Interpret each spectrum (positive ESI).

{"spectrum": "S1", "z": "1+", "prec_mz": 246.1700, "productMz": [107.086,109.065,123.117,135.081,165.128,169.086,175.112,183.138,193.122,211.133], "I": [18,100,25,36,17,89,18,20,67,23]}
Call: The ion is C12H24NO4+. Elutes at 5.2 min.
Assigned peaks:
m/z 107.086 C8H11+
m/z 109.065 C7H9O+
m/z 123.117 C9H15+
m/z 135.081 C9H11O+
m/z 165.128 C11H17O+ (CH7NO3 lost)
m/z 169.086 C9H13O3+ (C3H11NO lost)
m/z 175.112 C12H15O+ (H9NO3 lost)
m/z 183.138 C11H19O2+ (CH5NO2 lost)
m/z 193.122 C12H17O2+ (2 H2O + NH3 lost)
m/z 211.133 C12H19O3+ (H2O + NH3 lost)

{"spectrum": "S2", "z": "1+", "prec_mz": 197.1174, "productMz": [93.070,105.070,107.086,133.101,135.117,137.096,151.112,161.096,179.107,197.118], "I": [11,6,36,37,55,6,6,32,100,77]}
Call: Putatively Loliolide (C11H16O3, [M+H]+): CC1(C)CC(O)CC2(C)OC(=O)C=C12. (Benzofurans). Elutes at 4.6 min.
Assigned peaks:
m/z 93.070 C7H9+
m/z 105.070 C8H9+ (C3H8O3 lost)
m/z 107.086 C8H11+ (C3H6O3 lost)
m/z 133.101 C10H13+ (CH2O2 + H2O lost)
m/z 135.117 C10H15+ (CH2O3 lost)
m/z 137.096 C9H13O+ (C2H4O2 lost)
m/z 151.112 C10H15O+ (CH2O2 lost)
m/z 161.096 C11H13O+ (2 H2O lost)
m/z 179.107 C11H15O2+ (H2O lost)
m/z 197.118 precursor

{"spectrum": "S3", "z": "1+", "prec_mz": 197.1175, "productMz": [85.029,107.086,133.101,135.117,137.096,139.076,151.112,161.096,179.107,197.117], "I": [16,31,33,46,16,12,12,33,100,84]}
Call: [M+H]+, C11H16O3, CC1(C)CC(O)CC2(C)OC(=O)C=C12, Loliolide [level 2] Stereochemistry is not determined. Compound class: Organoheterocyclic compounds / Benzofurans. Elutes at 5.0 min.
Assigned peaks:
m/z 107.086 C8H11+ (C3H6O3 lost)
m/z 133.101 C10H13+ (CH2O2 + H2O lost)
m/z 135.117 C10H15+ (CH2O3 lost)
m/z 137.096 C9H13O+ (C2H4O2 lost)
m/z 151.112 C10H15O+ (CH2O2 lost)
m/z 161.096 C11H13O+ (2 H2O lost)
m/z 179.107 C11H15O2+ (H2O lost)
m/z 197.117 precursor

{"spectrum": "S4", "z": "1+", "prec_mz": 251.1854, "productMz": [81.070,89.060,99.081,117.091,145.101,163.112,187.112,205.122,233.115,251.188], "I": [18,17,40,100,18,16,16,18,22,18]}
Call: C12H27O5+; most likely C12H26O5 as [M+H]+. No structure assigned. Likely class: Organooxygen compounds. Elutes at 4.7 min.
Assigned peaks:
m/z 81.070 C6H9+
m/z 89.060 C4H9O2+
m/z 99.081 C6H11O+
m/z 117.091 C6H13O2+
m/z 163.112 C11H15O+ (CH12O4 lost)
m/z 251.188 precursor

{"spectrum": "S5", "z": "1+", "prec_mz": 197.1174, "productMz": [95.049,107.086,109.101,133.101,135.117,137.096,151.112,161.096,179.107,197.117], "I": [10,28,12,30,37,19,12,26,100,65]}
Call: Neutral formula C11H16O3 ([M+H]+); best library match Loliolide, SMILES CC1(C)CC(O)CC2(C)OC(=O)C=C12. Isomers are not excluded. Belongs to Benzofurans. Elutes at 5.1 min.
Assigned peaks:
m/z 95.049 C6H7O+
m/z 107.086 C8H11+ (C3H6O3 lost)
m/z 109.101 C8H13+ (C3H4O3 lost)
m/z 133.101 C10H13+ (CH2O2 + H2O lost)
m/z 135.117 C10H15+ (CH2O3 lost)
m/z 137.096 C9H13O+ (C2H4O2 lost)
m/z 151.112 C10H15O+ (CH2O2 lost)
m/z 161.096 C11H13O+ (2 H2O lost)
m/z 179.107 C11H15O2+ (H2O lost)
m/z 197.117 precursor

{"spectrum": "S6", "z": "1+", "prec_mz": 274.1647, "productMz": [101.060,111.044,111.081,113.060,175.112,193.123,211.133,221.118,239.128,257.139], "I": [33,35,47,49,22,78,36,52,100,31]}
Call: C13H24NO5+; most likely C13H20O5 as [M+NH4]+. No structure assigned. Elutes at 5.0 min.
Chance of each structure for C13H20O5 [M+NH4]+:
CC1CC(C)(C2OC(=O)C(C)C(O)C2C)OC1=O 0.37
CC(=O)C1(C)CC2(O)CC(C)(C(C)=O)OC2(C)O1 0.08
not listed 0.55
Assigned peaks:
m/z 101.060 C5H9O2+
m/z 111.044 C6H7O2+
m/z 111.081 C7H11O+
m/z 113.060 C6H9O2+
m/z 175.112 C12H15O+ (CH9NO4 lost)
m/z 193.123 C12H17O2+ (CH7NO3 lost)
m/z 211.133 C12H19O3+ (CH5NO2 lost)
m/z 221.118 C13H17O3+ (2 H2O + NH3 lost)
m/z 239.128 C13H19O4+ (H2O + NH3 lost)
m/z 257.139 C13H21O5+ (NH3 lost)

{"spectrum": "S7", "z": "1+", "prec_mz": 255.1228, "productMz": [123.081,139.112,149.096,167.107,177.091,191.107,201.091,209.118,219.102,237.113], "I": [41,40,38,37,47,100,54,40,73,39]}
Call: C13H19O5+; most likely C13H18O5 as [M+H]+. No structure assigned. Elutes at 4.7 min.
Assigned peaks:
m/z 123.081 C8H11O+
m/z 139.112 C9H15O+
m/z 149.096 C10H13O+
m/z 167.107 C10H15O2+ (C3H4O3 lost)
m/z 177.091 C11H13O2+ (C2H6O3 lost)
m/z 191.107 C12H15O2+ (CH2O2 + H2O lost)
m/z 201.091 C13H13O2+ (3 H2O lost)
m/z 209.118 C12H17O3+ (CH2O2 lost)
m/z 219.102 C13H15O3+ (2 H2O lost)
m/z 237.113 C13H17O4+ (H2O lost)

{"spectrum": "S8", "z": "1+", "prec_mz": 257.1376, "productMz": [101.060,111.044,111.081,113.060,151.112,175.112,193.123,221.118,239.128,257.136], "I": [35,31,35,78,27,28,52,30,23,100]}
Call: No annotation. Elutes at 5.1 min.

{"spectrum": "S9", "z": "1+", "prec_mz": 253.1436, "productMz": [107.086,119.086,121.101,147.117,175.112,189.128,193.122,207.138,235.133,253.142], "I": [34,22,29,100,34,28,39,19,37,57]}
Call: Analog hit: artemisinin | CC1CCC2C(C)C(=O)OC3OC4(C)CCC1C32OO4 | [M+H-H2O]+ | delta -12.0000 | -C. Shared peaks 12, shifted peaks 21. Ion formula C14H21O4+. The formula is firmer than the structure. Elutes at 5.7 min.
Assigned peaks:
m/z 107.086 C8H11+
m/z 119.086 C9H11+
m/z 121.101 C9H13+
m/z 147.117 C11H15+
m/z 175.112 C12H15O+ (C2H6O3 lost)
m/z 189.128 C13H17O+ (CH2O2 + H2O lost)
m/z 193.122 C12H17O2+ (C2H4O2 lost)
m/z 207.138 C13H19O2+ (CH2O2 lost)
m/z 235.133 C14H19O3+ (H2O lost)
m/z 253.142 precursor

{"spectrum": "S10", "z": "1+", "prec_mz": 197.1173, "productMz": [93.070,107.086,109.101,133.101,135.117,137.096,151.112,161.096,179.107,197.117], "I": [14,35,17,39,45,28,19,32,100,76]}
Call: [M+H]+, C11H16O3, CC1(C)CC(O)CC2(C)OC(=O)C=C12, Loliolide [level 2]. (Organoheterocyclic compounds / Benzofurans). Elutes at 5.6 min.
Assigned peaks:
m/z 93.070 C7H9+
m/z 107.086 C8H11+ (C3H6O3 lost)
m/z 109.101 C8H13+ (C3H4O3 lost)
m/z 133.101 C10H13+ (CH2O2 + H2O lost)
m/z 135.117 C10H15+ (CH2O3 lost)
m/z 137.096 C9H13O+ (C2H4O2 lost)
m/z 151.112 C10H15O+ (CH2O2 lost)
m/z 161.096 C11H13O+ (2 H2O lost)
m/z 179.107 C11H15O2+ (H2O lost)
m/z 197.117 precursor

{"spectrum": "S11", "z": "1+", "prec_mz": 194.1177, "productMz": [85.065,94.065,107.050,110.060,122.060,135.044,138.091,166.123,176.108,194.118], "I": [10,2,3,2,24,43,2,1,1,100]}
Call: C11H16NO2+; most likely C11H15NO2 as [M+H]+. No structure assigned. Elutes at 5.3 min.
Chance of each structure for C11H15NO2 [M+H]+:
CC(=O)CC(C)Nc1ccc(O)cc1 0.09
1-(4-aminophenoxy)pentan-3-one, CCC(=O)CCOc1ccc(N)cc1 0.03
not listed 0.88
Assigned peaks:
m/z 85.065 C5H9O+
m/z 94.065 C6H8N+
m/z 107.050 C7H7O+ (C4H9NO lost)
m/z 110.060 C6H8NO+ (C5H8O lost)
m/z 122.060 C7H8NO+ (C4H8O lost)
m/z 135.044 C8H7O2+ (C3H9N lost)
m/z 138.091 C8H12NO+ (C3H4O lost)
m/z 194.118 precursor

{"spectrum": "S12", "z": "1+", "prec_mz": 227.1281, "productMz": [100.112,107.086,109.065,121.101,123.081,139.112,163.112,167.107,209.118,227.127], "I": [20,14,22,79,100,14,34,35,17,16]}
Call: The ion is C12H19O4+. Elutes at 4.8 min.
Assigned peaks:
m/z 107.086 C8H11+
m/z 109.065 C7H9O+
m/z 121.101 C9H13+
m/z 123.081 C8H11O+
m/z 139.112 C9H15O+ (C3H4O3 lost)
m/z 163.112 C11H15O+ (CH2O2 + H2O lost)
m/z 167.107 C10H15O2+ (C2H4O2 lost)
m/z 209.118 C12H17O3+ (H2O lost)
m/z 227.127 precursor

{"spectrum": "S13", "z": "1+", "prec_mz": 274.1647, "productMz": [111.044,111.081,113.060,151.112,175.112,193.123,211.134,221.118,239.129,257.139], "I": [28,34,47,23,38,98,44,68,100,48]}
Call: The ion is C13H24NO5+. Elutes at 5.2 min.
Assigned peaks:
m/z 111.044 C6H7O2+
m/z 111.081 C7H11O+
m/z 113.060 C6H9O2+
m/z 151.112 C10H15O+
m/z 175.112 C12H15O+ (CH9NO4 lost)
m/z 193.123 C12H17O2+ (CH7NO3 lost)
m/z 211.134 C12H19O3+ (CH5NO2 lost)
m/z 221.118 C13H17O3+ (2 H2O + NH3 lost)
m/z 239.129 C13H19O4+ (H2O + NH3 lost)
m/z 257.139 C13H21O5+ (NH3 lost)

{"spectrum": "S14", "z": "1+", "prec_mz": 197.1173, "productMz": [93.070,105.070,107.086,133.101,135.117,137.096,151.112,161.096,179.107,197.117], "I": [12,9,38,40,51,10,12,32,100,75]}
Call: [M+H]+, C11H16O3, CC1(C)CC(O)CC2(C)OC(=O)C=C12, Loliolide [level 2]. Compound class: Benzofurans. Elutes at 4.8 min.
Assigned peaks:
m/z 93.070 C7H9+
m/z 105.070 C8H9+ (C3H8O3 lost)
m/z 107.086 C8H11+ (C3H6O3 lost)
m/z 133.101 C10H13+ (CH2O2 + H2O lost)
m/z 135.117 C10H15+ (CH2O3 lost)
m/z 137.096 C9H13O+ (C2H4O2 lost)
m/z 151.112 C10H15O+ (CH2O2 lost)
m/z 161.096 C11H13O+ (2 H2O lost)
m/z 179.107 C11H15O2+ (H2O lost)
m/z 197.117 precursor

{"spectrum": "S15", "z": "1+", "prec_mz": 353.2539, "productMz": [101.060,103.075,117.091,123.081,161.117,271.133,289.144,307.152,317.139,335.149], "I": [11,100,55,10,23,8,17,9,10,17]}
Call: C17H37O7+; most likely C17H36O7 as [M+H]+. No structure assigned. Elutes at 5.6 min.
Assigned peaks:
m/z 101.060 C5H9O2+
m/z 103.075 C5H11O2+
m/z 117.091 C6H13O2+
m/z 123.081 C8H11O+
m/z 161.117 C8H17O3+

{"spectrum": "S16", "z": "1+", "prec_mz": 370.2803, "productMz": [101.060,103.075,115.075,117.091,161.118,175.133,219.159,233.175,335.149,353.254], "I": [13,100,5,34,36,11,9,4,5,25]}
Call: C17H40NO7+; most likely C17H36O7 as [M+NH4]+. No structure assigned. Likely class: Organooxygen compounds. Elutes at 5.7 min.
Chance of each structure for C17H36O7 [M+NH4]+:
CC(O)COC(C)COC(C)COC(C)COC(C)COCCO (in silico) 0.07
OCCCOCCCOCCCOCCCOCCOCCCO (in silico) 0.03
not listed 0.90
Assigned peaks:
m/z 101.060 C5H9O2+
m/z 103.075 C5H11O2+
m/z 115.075 C6H11O2+
m/z 117.091 C6H13O2+
m/z 161.118 C8H17O3+
m/z 175.133 C9H19O3+
m/z 353.254 C17H37O7+ (NH3 lost)

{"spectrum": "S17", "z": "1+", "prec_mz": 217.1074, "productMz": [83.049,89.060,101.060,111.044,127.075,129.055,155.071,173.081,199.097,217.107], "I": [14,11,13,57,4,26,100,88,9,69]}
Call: The ion is C10H17O5+. Elutes at 4.9 min.
Assigned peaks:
m/z 83.049 C5H7O+
m/z 89.060 C4H9O2+
m/z 101.060 C5H9O2+
m/z 111.044 C6H7O2+
m/z 127.075 C7H11O2+ (C3H6O3 lost)
m/z 129.055 C6H9O3+ (C4H8O2 lost)
m/z 155.071 C8H11O3+ (C2H6O2 lost)
m/z 173.081 C8H13O4+ (C2H4O lost)
m/z 199.097 C10H15O4+ (H2O lost)
m/z 217.107 precursor

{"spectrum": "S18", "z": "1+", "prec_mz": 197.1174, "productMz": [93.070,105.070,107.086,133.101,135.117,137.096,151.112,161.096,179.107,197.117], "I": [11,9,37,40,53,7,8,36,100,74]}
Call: [M+H]+ of Loliolide (C11H16O3); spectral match. CC1(C)CC(O)CC2(C)OC(=O)C=C12 Isomers are not excluded. Compound class: Benzofurans. Elutes at 4.7 min.
Assigned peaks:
m/z 93.070 C7H9+
m/z 105.070 C8H9+ (C3H8O3 lost)
m/z 107.086 C8H11+ (C3H6O3 lost)
m/z 133.101 C10H13+ (CH2O2 + H2O lost)
m/z 135.117 C10H15+ (CH2O3 lost)
m/z 137.096 C9H13O+ (C2H4O2 lost)
m/z 151.112 C10H15O+ (CH2O2 lost)
m/z 161.096 C11H13O+ (2 H2O lost)
m/z 179.107 C11H15O2+ (H2O lost)
m/z 197.117 precursor

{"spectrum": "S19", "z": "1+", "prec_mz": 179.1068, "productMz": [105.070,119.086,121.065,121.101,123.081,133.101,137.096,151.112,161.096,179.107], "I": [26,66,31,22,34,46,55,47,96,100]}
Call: The ion is C11H15O2+. Elutes at 5.6 min.
Assigned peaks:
m/z 105.070 C8H9+ (C3H6O2 lost)
m/z 119.086 C9H11+ (C2H4O2 lost)
m/z 121.065 C8H9O+ (C3H6O lost)
m/z 121.101 C9H13+ (C2H2O2 lost)
m/z 123.081 C8H11O+ (C3H4O lost)
m/z 133.101 C10H13+ (CH2O2 lost)
m/z 137.096 C9H13O+ (C2H2O lost)
m/z 151.112 C10H15O+ (CO lost)
m/z 161.096 C11H13O+ (H2O lost)
m/z 179.107 precursor

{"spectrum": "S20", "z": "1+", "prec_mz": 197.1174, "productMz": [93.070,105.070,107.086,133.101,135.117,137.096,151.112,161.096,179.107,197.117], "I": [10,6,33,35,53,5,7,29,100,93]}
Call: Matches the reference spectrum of Loliolide. Formula C11H16O3, ion [M+H]+, structure CC1(C)CC(O)CC2(C)OC(=O)C=C12. Compound class: Benzofurans. Elutes at 4.9 min.
Assigned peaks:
m/z 93.070 C7H9+
m/z 105.070 C8H9+ (C3H8O3 lost)
m/z 107.086 C8H11+ (C3H6O3 lost)
m/z 133.101 C10H13+ (CH2O2 + H2O lost)
m/z 135.117 C10H15+ (CH2O3 lost)
m/z 137.096 C9H13O+ (C2H4O2 lost)
m/z 151.112 C10H15O+ (CH2O2 lost)
m/z 161.096 C11H13O+ (2 H2O lost)
m/z 179.107 C11H15O2+ (H2O lost)
m/z 197.117 precursor

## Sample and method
Source: Pseudo-nitzschia multiseries
Mass spectrometer: Q-Exactive
Study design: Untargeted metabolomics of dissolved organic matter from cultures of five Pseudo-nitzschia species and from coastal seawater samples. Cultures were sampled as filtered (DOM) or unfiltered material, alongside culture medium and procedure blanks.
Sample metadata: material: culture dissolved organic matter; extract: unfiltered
Dataset: Pseudonitzschia Metabolomes
Keywords: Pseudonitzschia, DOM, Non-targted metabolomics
